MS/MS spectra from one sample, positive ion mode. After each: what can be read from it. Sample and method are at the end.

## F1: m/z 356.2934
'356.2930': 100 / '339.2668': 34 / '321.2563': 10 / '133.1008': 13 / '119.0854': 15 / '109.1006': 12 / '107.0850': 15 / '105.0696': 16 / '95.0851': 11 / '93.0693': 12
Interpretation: The ion is C24H38NO+. Likely class: Steroids and steroid derivatives. Estimated probability 0.99. Elutes at 514 s.
Peak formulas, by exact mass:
  m/z 93.0693 C7H9+
  m/z 95.0851 C7H11+
  m/z 105.0696 C8H9+
  m/z 107.0850 C8H11+
  m/z 109.1006 C8H13+
  m/z 119.0854 C9H11+
  m/z 133.1008 C10H13+
  m/z 321.2563 C24H33+ (H2O + NH3 lost)
  m/z 339.2668 C24H35O+ (NH3 lost)
  m/z 356.2930 C24H38NO+ (precursor)

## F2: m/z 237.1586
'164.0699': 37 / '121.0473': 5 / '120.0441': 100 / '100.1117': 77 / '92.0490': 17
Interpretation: Procaine, C13H20N2O2, [M+H]+, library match (level 2). SMILES CCN(CC)CCOC(=O)c1ccc(N)cc1. (Benzenoids / Benzene and substituted derivatives). Elutes at 510 s.
Peak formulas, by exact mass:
  m/z 92.0490 C6H6N+ (C7H15NO2 lost)
  m/z 100.1117 C6H14N+ (C7H7NO2 lost)
  m/z 164.0699 C9H10NO2+ (C4H11N lost)

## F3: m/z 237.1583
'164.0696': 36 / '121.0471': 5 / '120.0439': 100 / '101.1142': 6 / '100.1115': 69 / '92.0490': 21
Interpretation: Procaine, C13H20N2O2, [M+H]+, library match (level 2). SMILES CCN(CC)CCOC(=O)c1ccc(N)cc1. (Benzene and substituted derivatives). Elutes at 491 s.
Peak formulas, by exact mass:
  m/z 92.0490 C6H6N+ (C7H15NO2 lost)
  m/z 100.1115 C6H14N+ (C7H7NO2 lost)
  m/z 164.0696 C9H10NO2+ (C4H11N lost)

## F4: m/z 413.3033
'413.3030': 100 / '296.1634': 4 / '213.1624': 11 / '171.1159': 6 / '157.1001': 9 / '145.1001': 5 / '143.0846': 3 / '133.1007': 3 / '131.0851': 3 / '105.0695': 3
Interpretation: The ion is C27H41O3+. Estimated probability 1.00. Elutes at 509 s.
Peak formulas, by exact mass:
  m/z 105.0695 C8H9+
  m/z 131.0851 C10H11+
  m/z 133.1007 C10H13+
  m/z 143.0846 C11H11+
  m/z 145.1001 C11H13+
  m/z 157.1001 C12H13+
  m/z 171.1159 C13H15+
  m/z 213.1624 C16H21+
  m/z 413.3030 C27H41O3+ (precursor)

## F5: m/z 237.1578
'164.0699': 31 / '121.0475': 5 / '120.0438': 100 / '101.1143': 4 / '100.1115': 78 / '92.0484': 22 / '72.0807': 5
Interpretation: Procaine, C13H20N2O2, [M+H]+, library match (level 2). SMILES CCN(CC)CCOC(=O)c1ccc(N)cc1. Elutes at 491 s.
Peak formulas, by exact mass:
  m/z 72.0807 C4H10N+ (C9H11NO2 lost)
  m/z 92.0484 C6H6N+ (C7H15NO2 lost)
  m/z 100.1115 C6H14N+ (C7H7NO2 lost)
  m/z 164.0699 C9H10NO2+ (C4H11N lost)

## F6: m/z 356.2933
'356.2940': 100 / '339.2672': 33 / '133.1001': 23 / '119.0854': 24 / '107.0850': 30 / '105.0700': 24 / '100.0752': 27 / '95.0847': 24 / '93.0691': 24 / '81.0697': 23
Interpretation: The ion is C24H38NO+. Likely class: Steroids and steroid derivatives. Estimated probability 0.99. Elutes at 507 s.
Peak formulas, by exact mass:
  m/z 81.0697 C6H9+
  m/z 93.0691 C7H9+
  m/z 95.0847 C7H11+
  m/z 100.0752 C5H10NO+
  m/z 105.0700 C8H9+
  m/z 107.0850 C8H11+
  m/z 119.0854 C9H11+
  m/z 133.1001 C10H13+
  m/z 339.2672 C24H35O+ (NH3 lost)
  m/z 356.2940 C24H38NO+ (precursor)

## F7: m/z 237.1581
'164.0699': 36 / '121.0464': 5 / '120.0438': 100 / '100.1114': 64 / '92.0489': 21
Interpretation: Neutral formula C13H20N2O2 ([M+H]+); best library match Procaine, SMILES CCN(CC)CCOC(=O)c1ccc(N)cc1. Belongs to Benzenoids > Benzene and substituted derivatives. Elutes at 521 s.
Peak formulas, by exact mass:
  m/z 92.0489 C6H6N+ (C7H15NO2 lost)
  m/z 100.1114 C6H14N+ (C7H7NO2 lost)
  m/z 164.0699 C9H10NO2+ (C4H11N lost)

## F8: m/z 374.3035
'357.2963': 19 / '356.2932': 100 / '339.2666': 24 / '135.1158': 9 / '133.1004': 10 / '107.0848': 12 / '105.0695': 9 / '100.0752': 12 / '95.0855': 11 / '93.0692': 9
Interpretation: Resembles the [M+H-H2O]+ spectrum of ChenoDeoxyCholic acid (CC(CCC(=O)O)C1CCC2C3C(O)CC4CC(O)CCC4(C)C3CCC12C, m/z 375.2894); the precursor differs by +HN -O. Ion formula C24H40NO2+. Most simply O replaced by NH (such as acid to amide), position undetermined. The link is tentative. Elutes at 507 s.
Peak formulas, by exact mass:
  m/z 93.0692 C7H9+
  m/z 95.0855 C7H11+
  m/z 100.0752 C5H10NO+
  m/z 105.0695 C8H9+
  m/z 107.0848 C8H11+
  m/z 133.1004 C10H13+
  m/z 135.1158 C10H15+
  m/z 339.2666 C24H35O+ (H2O + NH3 lost)
  m/z 356.2932 C24H38NO+ (H2O lost)

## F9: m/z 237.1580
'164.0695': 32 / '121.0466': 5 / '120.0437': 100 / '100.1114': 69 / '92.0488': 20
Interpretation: Neutral formula C13H20N2O2 ([M+H]+); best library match Procaine, SMILES CCN(CC)CCOC(=O)c1ccc(N)cc1. Compound class: Benzene and substituted derivatives. Elutes at 511 s.
Peak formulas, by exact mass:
  m/z 92.0488 C6H6N+ (C7H15NO2 lost)
  m/z 100.1114 C6H14N+ (C7H7NO2 lost)
  m/z 164.0695 C9H10NO2+ (C4H11N lost)

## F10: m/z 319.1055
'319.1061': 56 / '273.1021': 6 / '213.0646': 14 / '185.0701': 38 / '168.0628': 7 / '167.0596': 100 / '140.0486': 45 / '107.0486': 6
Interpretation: C19H15N2O3+; most likely C19H14N2O3 as [M+H]+. No structure assigned. Estimated probability 0.97. Elutes at 512 s.
Peak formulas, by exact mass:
  m/z 107.0486 C7H7O+
  m/z 140.0486 C10H6N+ (C9H9NO3 lost)
  m/z 167.0596 C11H7N2+ (C8H8O3 lost)
  m/z 185.0701 C11H9N2O+ (C8H6O2 lost)
  m/z 213.0646 C12H9N2O2+ (C7H6O lost)
  m/z 273.1021 C18H13N2O+ (CH2O2 lost)
  m/z 319.1061 C19H15N2O3+ (precursor)

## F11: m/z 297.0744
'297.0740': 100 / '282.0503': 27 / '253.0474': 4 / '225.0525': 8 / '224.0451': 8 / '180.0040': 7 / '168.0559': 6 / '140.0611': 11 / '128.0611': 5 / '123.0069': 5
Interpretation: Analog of Negletein (COc1cc2oc(-c3ccccc3)cc(=O)c2c(O)c1O); mass difference +12.0000, +C. Formula C17H12O5, [M+H]+. The link is tentative. Elutes at 491 s.
Peak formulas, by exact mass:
  m/z 253.0474 C15H9O4+ (C2H4O lost)
  m/z 297.0740 C17H13O5+ (precursor)

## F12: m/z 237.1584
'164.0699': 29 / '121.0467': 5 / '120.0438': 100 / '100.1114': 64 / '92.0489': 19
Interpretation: Procaine, C13H20N2O2, [M+H]+, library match (level 2). SMILES CCN(CC)CCOC(=O)c1ccc(N)cc1. (Benzene and substituted derivatives). Elutes at 505 s.
Peak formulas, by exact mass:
  m/z 92.0489 C6H6N+ (C7H15NO2 lost)
  m/z 100.1114 C6H14N+ (C7H7NO2 lost)
  m/z 164.0699 C9H10NO2+ (C4H11N lost)

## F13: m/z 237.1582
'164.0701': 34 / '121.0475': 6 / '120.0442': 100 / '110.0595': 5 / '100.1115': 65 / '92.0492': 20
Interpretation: Level 2: Procaine | C13H20N2O2 | [M+H]+ | CCN(CC)CCOC(=O)c1ccc(N)cc1. Belongs to Benzenoids > Benzene and substituted derivatives. Elutes at 506 s.
Peak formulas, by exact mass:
  m/z 92.0492 C6H6N+ (C7H15NO2 lost)
  m/z 100.1115 C6H14N+ (C7H7NO2 lost)
  m/z 164.0701 C9H10NO2+ (C4H11N lost)

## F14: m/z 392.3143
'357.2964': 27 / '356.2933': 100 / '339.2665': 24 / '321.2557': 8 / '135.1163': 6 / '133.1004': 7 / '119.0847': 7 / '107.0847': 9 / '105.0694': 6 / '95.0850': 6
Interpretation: The ion is C24H42NO3+. Estimated probability 1.00. Elutes at 514 s.
Peak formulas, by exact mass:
  m/z 95.0850 C7H11+
  m/z 105.0694 C8H9+
  m/z 107.0847 C8H11+
  m/z 119.0847 C9H11+
  m/z 133.1004 C10H13+
  m/z 135.1163 C10H15+
  m/z 321.2557 C24H33+ (H9NO3 lost)
  m/z 339.2665 C24H35O+ (2 H2O + NH3 lost)
  m/z 356.2933 C24H38NO+ (2 H2O lost)

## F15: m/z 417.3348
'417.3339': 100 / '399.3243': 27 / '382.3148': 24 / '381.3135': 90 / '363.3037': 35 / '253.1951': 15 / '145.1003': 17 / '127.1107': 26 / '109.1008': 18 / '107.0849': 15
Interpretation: The ion is C27H45O3+. Likely class: Steroids and steroid derivatives. Estimated probability 1.00. Elutes at 501 s.
Peak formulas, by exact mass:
  m/z 107.0849 C8H11+
  m/z 109.1008 C8H13+
  m/z 127.1107 C8H15O+
  m/z 145.1003 C11H13+
  m/z 363.3037 C27H39+ (3 H2O lost)
  m/z 381.3135 C27H41O+ (2 H2O lost)
  m/z 399.3243 C27H43O2+ (H2O lost)
  m/z 417.3339 C27H45O3+ (precursor)

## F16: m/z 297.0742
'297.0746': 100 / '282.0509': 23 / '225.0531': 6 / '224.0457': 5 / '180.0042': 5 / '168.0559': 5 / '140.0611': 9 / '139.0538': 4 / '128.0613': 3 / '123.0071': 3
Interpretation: Level 3: related to the [M+H]+ ion of Negletein, COc1cc2oc(-c3ccccc3)cc(=O)c2c(O)c1O, with +C (+12.0000 Da). Likely C17H12O5, observed as [M+H]+. Treat the relationship as a lead only. Elutes at 492 s.

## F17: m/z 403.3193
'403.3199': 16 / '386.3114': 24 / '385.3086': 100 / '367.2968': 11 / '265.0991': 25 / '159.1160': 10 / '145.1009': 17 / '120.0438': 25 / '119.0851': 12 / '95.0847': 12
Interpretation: C26H43O3+; most likely C26H46O5 as [M+H-2H2O]+. No structure assigned. Estimated probability 0.92. Elutes at 494 s.
Peak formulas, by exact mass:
  m/z 95.0847 C7H11+
  m/z 119.0851 C9H11+
  m/z 145.1009 C11H13+
  m/z 159.1160 C12H15+
  m/z 367.2968 C26H39O+ (2 H2O lost)
  m/z 385.3086 C26H41O2+ (H2O lost)
  m/z 403.3199 C26H43O3+ (precursor)
Candidates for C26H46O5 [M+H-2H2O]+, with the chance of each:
  0.15 CC(CCC(O)CCO)C1CCC2C3C(O)CC4CC(O)CCC4(C)C3CC(O)C12C
  0.13 CC(CCCC(O)CO)C1CCC2C3C(O)CC4CC(O)CCC4(C)C3CC(O)C12C (in silico)
  0.04 CC(O)C(O)CCC(C)C1CCC2C3C(O)CC4CC(O)CCC4(C)C3CC(O)C12C
  0.03 CC(CC(O)CCCO)C1CCC2C3C(O)CC4CC(O)CCC4(C)C3CC(O)C12C
  0.65 something else

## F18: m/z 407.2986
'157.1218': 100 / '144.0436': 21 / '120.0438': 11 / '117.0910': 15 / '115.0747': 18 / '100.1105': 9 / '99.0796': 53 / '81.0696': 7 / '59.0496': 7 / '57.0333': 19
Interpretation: C21H43O7+; most likely C21H42O7 as [M+H]+. No structure assigned. Estimated probability 0.92. Elutes at 518 s.
Peak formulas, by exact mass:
  m/z 57.0333 C3H5O+
  m/z 59.0496 C3H7O+
  m/z 81.0696 C6H9+
  m/z 99.0796 C6H11O+
  m/z 115.0747 C6H11O2+
  m/z 117.0910 C6H13O2+
  m/z 157.1218 C9H17O2+
Candidates, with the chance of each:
  0.27 C=CCOCC(C)OCC(C)OCC(C)OCC(C)OCC(C)OCC(C)O as [M+H]+
  0.04 PPG (7), CC(O)COC(C)COC(C)COC(C)COC(C)COC(C)COC(C)CO as [M+H-H2O]+
  0.69 something else

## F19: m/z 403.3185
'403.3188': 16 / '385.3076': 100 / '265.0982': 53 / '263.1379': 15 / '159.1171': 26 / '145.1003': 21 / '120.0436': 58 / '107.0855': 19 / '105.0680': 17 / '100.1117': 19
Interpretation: The ion is C26H43O3+. Estimated probability 0.99. Elutes at 495 s.
Peak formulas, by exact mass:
  m/z 105.0680 C8H9+
  m/z 107.0855 C8H11+
  m/z 145.1003 C11H13+
  m/z 159.1171 C12H15+
  m/z 385.3076 C26H41O2+ (H2O lost)
  m/z 403.3188 C26H43O3+ (precursor)

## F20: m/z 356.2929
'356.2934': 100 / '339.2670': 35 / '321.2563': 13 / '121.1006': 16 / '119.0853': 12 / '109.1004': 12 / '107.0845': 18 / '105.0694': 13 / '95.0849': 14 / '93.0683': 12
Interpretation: The ion is C24H38NO+. Likely class: Steroids and steroid derivatives. Estimated probability 0.99. Elutes at 516 s.
Peak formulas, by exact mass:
  m/z 93.0683 C7H9+
  m/z 95.0849 C7H11+
  m/z 105.0694 C8H9+
  m/z 107.0845 C8H11+
  m/z 109.1004 C8H13+
  m/z 119.0853 C9H11+
  m/z 121.1006 C9H13+
  m/z 321.2563 C24H33+ (H2O + NH3 lost)
  m/z 339.2670 C24H35O+ (NH3 lost)
  m/z 356.2934 C24H38NO+ (precursor)

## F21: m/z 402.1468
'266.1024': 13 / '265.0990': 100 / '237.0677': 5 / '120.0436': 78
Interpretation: C20H24N3O4S+; most likely C20H23N3O4S as [M+H]+. No structure assigned. Likely class: Benzene and substituted derivatives. Estimated probability 0.95. Elutes at 491 s.
Peak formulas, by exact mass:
  m/z 265.0990 C13H17N2O2S+ (C7H7NO2 lost)

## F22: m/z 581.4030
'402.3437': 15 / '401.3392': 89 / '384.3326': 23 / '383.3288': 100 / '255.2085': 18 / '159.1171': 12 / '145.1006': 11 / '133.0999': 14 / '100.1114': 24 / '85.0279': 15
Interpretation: The ion is C33H57O8+. Estimated probability 0.99. Elutes at 494 s.
Peak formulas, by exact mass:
  m/z 85.0279 C4H5O2+
  m/z 133.0999 C10H13+
  m/z 145.1006 C11H13+
  m/z 159.1171 C12H15+
  m/z 255.2085 C19H27+
  m/z 383.3288 C27H43O+ (C6H14O7 lost)
  m/z 401.3392 C27H45O2+ (C6H12O6 lost)

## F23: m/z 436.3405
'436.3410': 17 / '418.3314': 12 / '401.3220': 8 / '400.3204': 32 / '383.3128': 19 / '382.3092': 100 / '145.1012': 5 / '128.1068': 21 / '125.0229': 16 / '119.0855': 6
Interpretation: C26H46NO4+; most likely C26H45NO4 as [M+H]+. No structure assigned. Likely class: Steroids and steroid derivatives. Estimated probability 0.98. Elutes at 505 s.
Peak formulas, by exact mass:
  m/z 119.0855 C9H11+
  m/z 125.0229 C6H5O3+
  m/z 128.1068 C7H14NO+
  m/z 145.1012 C11H13+
  m/z 382.3092 C26H40NO+ (3 H2O lost)
  m/z 400.3204 C26H42NO2+ (2 H2O lost)
  m/z 418.3314 C26H44NO3+ (H2O lost)
  m/z 436.3410 C26H46NO4+ (precursor)

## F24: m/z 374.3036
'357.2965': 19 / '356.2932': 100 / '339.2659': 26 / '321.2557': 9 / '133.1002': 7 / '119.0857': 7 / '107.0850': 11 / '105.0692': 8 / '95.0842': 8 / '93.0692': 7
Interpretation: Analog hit: Deoxycholic acid | CC(CCC(=O)O)C1CCC2C3CCC4CC(O)CCC4(C)C3CC(O)C12C | [M+H-H2O]+ | delta -0.9840 | +HN -O. Ion formula C24H40NO2+. Likely change: O replaced by NH (such as acid to amide). The scaffold is a hypothesis. Elutes at 515 s.
Peak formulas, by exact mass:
  m/z 93.0692 C7H9+
  m/z 95.0842 C7H11+
  m/z 105.0692 C8H9+
  m/z 107.0850 C8H11+
  m/z 119.0857 C9H11+
  m/z 133.1002 C10H13+
  m/z 321.2557 C24H33+ (2 H2O + NH3 lost)
  m/z 339.2659 C24H35O+ (H2O + NH3 lost)
  m/z 356.2932 C24H38NO+ (H2O lost)

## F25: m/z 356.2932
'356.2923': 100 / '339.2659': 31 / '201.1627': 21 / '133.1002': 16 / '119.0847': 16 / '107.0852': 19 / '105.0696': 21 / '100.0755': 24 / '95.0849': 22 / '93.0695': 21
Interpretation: The ion is C24H38NO+. Likely class: Steroids and steroid derivatives. Estimated probability 1.00. Elutes at 508 s.
Peak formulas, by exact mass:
  m/z 93.0695 C7H9+
  m/z 95.0849 C7H11+
  m/z 100.0755 C5H10NO+
  m/z 105.0696 C8H9+
  m/z 107.0852 C8H11+
  m/z 119.0847 C9H11+
  m/z 133.1002 C10H13+
  m/z 201.1627 C15H21+ (C9H17NO lost)
  m/z 339.2659 C24H35O+ (NH3 lost)
  m/z 356.2923 C24H38NO+ (precursor)

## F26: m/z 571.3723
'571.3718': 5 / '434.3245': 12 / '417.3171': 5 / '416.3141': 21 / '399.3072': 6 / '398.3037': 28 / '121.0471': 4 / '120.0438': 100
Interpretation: C33H51N2O6+; most likely C33H50N2O6 as [M+H]+. No structure assigned. Likely class: Steroids and steroid derivatives. Estimated probability 0.95. Elutes at 496 s.
Peak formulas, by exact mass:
  m/z 398.3037 C26H40NO2+ (C7H11NO4 lost)
  m/z 416.3141 C26H42NO3+ (C7H9NO3 lost)
  m/z 434.3245 C26H44NO4+ (C7H7NO2 lost)
  m/z 571.3718 C33H51N2O6+ (precursor)

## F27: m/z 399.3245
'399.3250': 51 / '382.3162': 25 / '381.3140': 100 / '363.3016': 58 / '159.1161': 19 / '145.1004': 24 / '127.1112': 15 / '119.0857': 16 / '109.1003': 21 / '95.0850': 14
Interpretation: The ion is C27H43O2+. Likely class: Steroids and steroid derivatives. Estimated probability 0.99. Elutes at 501 s.
Peak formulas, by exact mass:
  m/z 95.0850 C7H11+
  m/z 109.1003 C8H13+
  m/z 119.0857 C9H11+
  m/z 127.1112 C8H15O+
  m/z 145.1004 C11H13+
  m/z 159.1161 C12H15+
  m/z 363.3016 C27H39+ (2 H2O lost)
  m/z 381.3140 C27H41O+ (H2O lost)
  m/z 399.3250 C27H43O2+ (precursor)

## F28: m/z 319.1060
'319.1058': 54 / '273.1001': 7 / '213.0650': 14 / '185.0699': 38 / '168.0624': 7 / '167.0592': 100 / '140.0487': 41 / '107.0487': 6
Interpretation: C19H15N2O3+; most likely C19H14N2O3 as [M+H]+. No structure assigned. Estimated probability 0.97. Elutes at 513 s.
Peak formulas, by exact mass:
  m/z 107.0487 C7H7O+
  m/z 140.0487 C10H6N+ (C9H9NO3 lost)
  m/z 167.0592 C11H7N2+ (C8H8O3 lost)
  m/z 185.0699 C11H9N2O+ (C8H6O2 lost)
  m/z 213.0650 C12H9N2O2+ (C7H6O lost)
  m/z 273.1001 C18H13N2O+ (CH2O2 lost)
  m/z 319.1058 C19H15N2O3+ (precursor)

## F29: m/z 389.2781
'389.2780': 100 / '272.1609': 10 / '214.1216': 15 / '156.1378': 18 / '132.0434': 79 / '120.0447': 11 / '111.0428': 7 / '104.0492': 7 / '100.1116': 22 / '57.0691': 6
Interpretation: Best ion formula, uncertain: C23H37N2O3+. Estimated probability 0.81. Elutes at 495 s.
Peak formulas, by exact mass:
  m/z 57.0691 C4H9+
  m/z 100.1116 C6H14N+
  m/z 104.0492 C7H6N+
  m/z 111.0428 C6H7O2+
  m/z 132.0434 C8H6NO+
  m/z 156.1378 C9H18NO+
  m/z 214.1216 C14H16NO+ (C9H21NO2 lost)
  m/z 272.1609 C17H22NO2+ (C6H15NO lost)
  m/z 389.2780 C23H37N2O3+ (precursor)

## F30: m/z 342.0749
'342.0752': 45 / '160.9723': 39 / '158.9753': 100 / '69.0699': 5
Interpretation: Level 2: Propiconazole | C15H17Cl2N3O2 | [M+H]+ | c1c(Cl)ccc(C2(Cn3cncn3)OCC(CCC)O2)c1Cl. Belongs to Benzenoids > Benzene and substituted derivatives. Elutes at 520 s.
Peak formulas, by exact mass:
  m/z 158.9753 C7H5Cl2+ (C8H13N3O2 lost)
  m/z 342.0752 C15H18Cl2N3O2+ (precursor)

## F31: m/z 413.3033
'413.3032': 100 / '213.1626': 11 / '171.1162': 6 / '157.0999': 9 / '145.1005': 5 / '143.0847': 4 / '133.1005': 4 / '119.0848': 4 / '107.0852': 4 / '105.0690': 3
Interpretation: The ion is C27H41O3+. Estimated probability 1.00. Elutes at 508 s.
Peak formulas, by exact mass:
  m/z 105.0690 C8H9+
  m/z 107.0852 C8H11+
  m/z 119.0848 C9H11+
  m/z 133.1005 C10H13+
  m/z 143.0847 C11H11+
  m/z 145.1005 C11H13+
  m/z 157.0999 C12H13+
  m/z 171.1162 C13H15+
  m/z 213.1626 C16H21+
  m/z 413.3032 C27H41O3+ (precursor)

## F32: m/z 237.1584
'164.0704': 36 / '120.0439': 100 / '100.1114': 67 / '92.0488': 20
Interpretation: C13H20N2O2, seen as [M+H]+. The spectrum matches Procaine, CCN(CC)CCOC(=O)c1ccc(N)cc1 (MSI level 2). Class: Benzene and substituted derivatives. Elutes at 510 s.
Peak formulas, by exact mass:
  m/z 92.0488 C6H6N+ (C7H15NO2 lost)
  m/z 100.1114 C6H14N+ (C7H7NO2 lost)
  m/z 164.0704 C9H10NO2+ (C4H11N lost)

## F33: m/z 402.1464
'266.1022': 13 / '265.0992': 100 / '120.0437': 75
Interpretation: C20H24N3O4S+; most likely C20H23N3O4S as [M+H]+. No structure assigned. Likely class: Benzene and substituted derivatives. Estimated probability 0.95. Elutes at 490 s.
Peak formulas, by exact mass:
  m/z 265.0992 C13H17N2O2S+ (C7H7NO2 lost)

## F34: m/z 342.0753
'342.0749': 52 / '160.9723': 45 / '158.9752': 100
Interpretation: Neutral formula C15H17Cl2N3O2 ([M+H]+); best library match Propiconazole, SMILES n1cncn1CC1(c2ccc(Cl)cc2Cl)OCC(CCC)O1. A positional isomer or stereoisomer could give the same spectrum. Elutes at 518 s.
Peak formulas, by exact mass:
  m/z 158.9752 C7H5Cl2+ (C8H13N3O2 lost)
  m/z 342.0749 C15H18Cl2N3O2+ (precursor)

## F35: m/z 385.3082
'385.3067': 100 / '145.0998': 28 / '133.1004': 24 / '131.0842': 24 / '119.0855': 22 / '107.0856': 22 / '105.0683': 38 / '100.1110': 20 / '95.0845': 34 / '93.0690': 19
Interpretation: The ion is C26H41O2+. Likely class: Steroids and steroid derivatives. Estimated probability 1.00. Elutes at 492 s.
Peak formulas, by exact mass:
  m/z 93.0690 C7H9+
  m/z 95.0845 C7H11+
  m/z 105.0683 C8H9+
  m/z 107.0856 C8H11+
  m/z 119.0855 C9H11+
  m/z 131.0842 C10H11+
  m/z 133.1004 C10H13+
  m/z 145.0998 C11H13+
  m/z 385.3067 C26H41O2+ (precursor)

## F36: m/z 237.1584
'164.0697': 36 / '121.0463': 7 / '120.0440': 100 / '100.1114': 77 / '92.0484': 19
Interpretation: C13H20N2O2, seen as [M+H]+. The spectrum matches Procaine, c1(N)ccc(C(=O)OCCN(CC)CC)cc1 (MSI level 2). Elutes at 490 s.
Peak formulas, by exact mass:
  m/z 92.0484 C6H6N+ (C7H15NO2 lost)
  m/z 100.1114 C6H14N+ (C7H7NO2 lost)
  m/z 164.0697 C9H10NO2+ (C4H11N lost)

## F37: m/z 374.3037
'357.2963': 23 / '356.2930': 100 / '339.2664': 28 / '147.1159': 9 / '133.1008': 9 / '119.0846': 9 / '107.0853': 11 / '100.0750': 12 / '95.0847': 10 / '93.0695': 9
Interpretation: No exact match. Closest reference: ChenoDeoxyCholic acid, CC(CCC(=O)O)C1CCC2C3C(O)CC4CC(O)CCC4(C)C3CCC12C ([M+H-H2O]+ 375.2894), shifted by -0.9840 (+HN -O). Ion formula C24H40NO2+. Likely change: O replaced by NH (such as acid to amide). The formula is firmer than the structure. Elutes at 507 s.
Peak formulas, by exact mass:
  m/z 93.0695 C7H9+
  m/z 95.0847 C7H11+
  m/z 100.0750 C5H10NO+
  m/z 107.0853 C8H11+
  m/z 119.0846 C9H11+
  m/z 133.1008 C10H13+
  m/z 147.1159 C11H15+
  m/z 339.2664 C24H35O+ (H2O + NH3 lost)
  m/z 356.2930 C24H38NO+ (H2O lost)

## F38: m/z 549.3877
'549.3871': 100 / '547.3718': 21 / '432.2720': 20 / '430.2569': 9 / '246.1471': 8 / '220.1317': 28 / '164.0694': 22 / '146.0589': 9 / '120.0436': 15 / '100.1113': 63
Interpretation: The ion is C31H53N2O6+. Estimated probability 0.93. Elutes at 497 s.
Peak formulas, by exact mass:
  m/z 100.1113 C6H14N+
  m/z 146.0589 C9H8NO+
  m/z 164.0694 C9H10NO2+
  m/z 220.1317 C13H18NO2+
  m/z 246.1471 C15H20NO2+
  m/z 432.2720 C25H38NO5+ (C6H15NO lost)
  m/z 549.3871 C31H53N2O6+ (precursor)

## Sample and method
Acquired on: ESI-qQTOF Impact II
Study design: Streptomyces sp. BRA-346 was cultured in A1 medium with or without chemical elicitors to induce epoxyketone peptide production. Crude ethyl acetate extracts and 50% methanol C8 fractions were compared by UPLC-MS/MS and molecular networking.
Run type: medium control
Medium: A1 medium
Title: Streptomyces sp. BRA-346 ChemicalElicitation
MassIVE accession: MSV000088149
